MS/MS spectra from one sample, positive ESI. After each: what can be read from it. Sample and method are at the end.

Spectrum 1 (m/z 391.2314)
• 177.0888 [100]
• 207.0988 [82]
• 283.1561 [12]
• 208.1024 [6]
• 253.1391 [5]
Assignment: Neutral formula C15H30N6O6 ([M+H]+); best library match Hexa(methoxymethyl)melamine, SMILES COCN(COC)c1nc(N(COC)COC)nc(N(COC)COC)n1. Retention 2.7 min.
Fragment ions: 177.0888 C7H9N6+; 207.0988 C8H11N6O+; 253.1391 C9H21N2O6+

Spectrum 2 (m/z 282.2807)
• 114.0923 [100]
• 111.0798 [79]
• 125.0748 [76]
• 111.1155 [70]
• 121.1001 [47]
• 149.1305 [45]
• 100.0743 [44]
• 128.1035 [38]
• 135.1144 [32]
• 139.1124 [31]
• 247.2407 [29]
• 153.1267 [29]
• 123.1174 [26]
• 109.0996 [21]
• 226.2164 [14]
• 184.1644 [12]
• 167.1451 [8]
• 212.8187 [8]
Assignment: Composition C18H36NO+; not identified further. Possibly formed in the source. Retention 5.2 min.
Fragment ions: 100.0743 C5H10NO+; 111.0798 C7H11O+; 111.1155 C8H15+; 114.0923 C6H12NO+; 121.1001 C9H13+; 123.1174 C9H15+; 139.1124 C9H15O+; 153.1267 C10H17O+; 226.2164 C14H28NO+; 247.2407 C18H31+

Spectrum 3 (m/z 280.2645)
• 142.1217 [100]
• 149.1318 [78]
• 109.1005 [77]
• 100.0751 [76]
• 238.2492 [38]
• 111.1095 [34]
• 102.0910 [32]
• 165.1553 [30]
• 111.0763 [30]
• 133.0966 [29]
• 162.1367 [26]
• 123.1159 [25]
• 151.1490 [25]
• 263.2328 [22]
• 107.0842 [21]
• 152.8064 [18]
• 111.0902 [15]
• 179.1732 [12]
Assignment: Composition C18H34NO+; not identified further. Retention 4.9 min.
Possible structures for C18H33NO [M+H]+ (probability): 2,6,10-trimethylpentadeca-6,10-dienamide, CCCCC=C(C)CCC=C(C)CCCC(C)C(N)=O (10%); none of these (90%)
Fragment ions: 100.0751 C5H10NO+; 102.0910 C5H12NO+; 107.0842 C8H11+; 109.1005 C8H13+; 123.1159 C9H15+; 142.1217 C8H16NO+; 149.1318 C11H17+; 151.1490 C11H19+

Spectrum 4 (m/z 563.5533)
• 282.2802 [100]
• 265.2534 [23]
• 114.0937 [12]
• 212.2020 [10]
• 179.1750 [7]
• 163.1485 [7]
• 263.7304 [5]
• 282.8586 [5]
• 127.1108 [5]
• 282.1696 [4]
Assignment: Composition C36H71N2O2+; not identified further. Retention 5.3 min.
Fragment ions: 127.1108 C8H15O+; 163.1485 C12H19+; 212.2020 C13H26NO+; 265.2534 C18H33O+; 282.2802 C18H36NO+

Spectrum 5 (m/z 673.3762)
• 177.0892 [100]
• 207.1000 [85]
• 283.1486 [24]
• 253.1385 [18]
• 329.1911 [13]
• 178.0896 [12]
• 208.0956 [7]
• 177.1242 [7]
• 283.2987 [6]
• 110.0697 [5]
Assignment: No annotation. Retention 3.7 min.

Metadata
Source: Salinispora fenicalii
Acquired on: 6520 Quadrupole Time-of-Flight LC/MS
Sample metadata: setting: isolation site: Palau; strain: CNR_942; time: day 7; extract: ethyl acetate; medium: A1 medium
Title: Salinispora chemotyping project
MassIVE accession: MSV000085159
